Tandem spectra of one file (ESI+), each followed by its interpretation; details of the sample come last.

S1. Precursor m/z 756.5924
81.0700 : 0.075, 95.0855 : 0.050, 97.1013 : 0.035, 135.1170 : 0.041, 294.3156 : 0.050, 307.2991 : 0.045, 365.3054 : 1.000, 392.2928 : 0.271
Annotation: Likely formula C43H82NO7P ([M+H]+, ion C43H83NO7P+). Class: Glycerophospholipids.
Annotated peaks: m/z 81.0700 C6H9+; m/z 95.0855 C7H11+; m/z 135.1170 C10H15+; m/z 294.3156 C20H40N+; m/z 307.2991 C21H39O+; m/z 365.3054 C23H41O3+; m/z 392.2928 C20H43NO4P+

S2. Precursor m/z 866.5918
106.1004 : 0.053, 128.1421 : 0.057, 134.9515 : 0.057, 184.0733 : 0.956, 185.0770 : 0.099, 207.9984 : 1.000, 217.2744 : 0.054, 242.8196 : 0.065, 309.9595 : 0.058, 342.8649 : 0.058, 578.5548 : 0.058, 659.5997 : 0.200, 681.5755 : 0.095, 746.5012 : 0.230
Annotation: The ion is C46H86NNaO10P+. Class: Glycerophospholipids.
Annotated peaks: m/z 207.9984 C3H8NNaO6P+; m/z 659.5997 C43H79O4+

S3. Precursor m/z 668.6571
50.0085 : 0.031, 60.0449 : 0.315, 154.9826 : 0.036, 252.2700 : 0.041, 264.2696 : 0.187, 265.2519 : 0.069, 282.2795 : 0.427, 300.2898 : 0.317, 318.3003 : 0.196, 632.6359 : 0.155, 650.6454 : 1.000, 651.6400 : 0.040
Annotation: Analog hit: Cer 36:0;O3 | [M+H]+ | delta +84.0939 | +C6H12. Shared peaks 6, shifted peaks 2. Ion C42H86NO4+, neutral C42H85NO4. The formula is firmer than the structure. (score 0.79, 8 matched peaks).
Annotated peaks: m/z 60.0449 C2H6NO+; m/z 264.2696 C18H34N+; m/z 265.2519 C18H33O+; m/z 282.2795 C18H36NO+; m/z 300.2898 C18H38NO2+; m/z 318.3003 C18H40NO3+; m/z 632.6359 C42H82NO2+ loss of 2 H2O; m/z 650.6454 C42H84NO3+ loss of H2O

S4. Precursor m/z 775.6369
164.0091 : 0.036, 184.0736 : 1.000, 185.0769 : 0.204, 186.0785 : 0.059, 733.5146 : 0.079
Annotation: The ion is C43H88N2O7P+.
Annotated peaks: m/z 184.0736 C5H15NO4P+

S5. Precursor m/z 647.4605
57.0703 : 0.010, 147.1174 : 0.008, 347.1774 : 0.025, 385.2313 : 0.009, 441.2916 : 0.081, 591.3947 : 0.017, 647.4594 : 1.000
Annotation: Likely formula C42H63O3P ([M+H]+, ion C42H64O3P+). Class: Benzene and substituted derivatives.
Structure candidates for C42H63O3P [M+H]+, most likely first: Irgafos 168, CC(C)(C)c1ccc(OP(Oc2ccc(C(C)(C)C)cc2C(C)(C)C)Oc2ccc(C(C)(C)C)cc2C(C)(C)C)c(C(C)(C)C)c1: 44%; tris(3,5-ditert-butylphenyl) phosphite, CC(C)(C)c1cc(OP(Oc2cc(C(C)(C)C)cc(C(C)(C)C)c2)Oc2cc(C(C)(C)C)cc(C(C)(C)C)c2)cc(C(C)(C)C)c1: 3%; something else: 53%
Annotated peaks: m/z 57.0703 C4H9+; m/z 147.1174 C11H15+; m/z 347.1774 C20H28O3P+; m/z 591.3947 C38H56O3P+ loss of C4H8; m/z 647.4594 C42H64O3P+ (precursor)

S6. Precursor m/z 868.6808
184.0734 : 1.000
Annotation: Level 3: PC 42:3 | C50H94NO8P | [M+H]+. Only the total of carbons and double bonds is known.
Annotated peaks: m/z 184.0734 C5H15NO4P+

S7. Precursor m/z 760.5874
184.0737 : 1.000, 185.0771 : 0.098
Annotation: Likely formula C42H82NO8P ([M+H]+, ion C42H83NO8P+). Class: Glycerophospholipids.
Annotated peaks: m/z 184.0737 C5H15NO4P+

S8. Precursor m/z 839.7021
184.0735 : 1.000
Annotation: [M+H]+ of SM 44:3;O2, C49H95N2O6P.
Annotated peaks: m/z 184.0735 C5H15NO4P+

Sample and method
Source: Homo sapiens
Acquired on: Thermo Q Exactive Orbitrap
Method: positive polarity, reversed-phase C18
Extract: butanol-methanol (1:1)
Material: LNCaP AI cells
Strain: LNCaP AI
Run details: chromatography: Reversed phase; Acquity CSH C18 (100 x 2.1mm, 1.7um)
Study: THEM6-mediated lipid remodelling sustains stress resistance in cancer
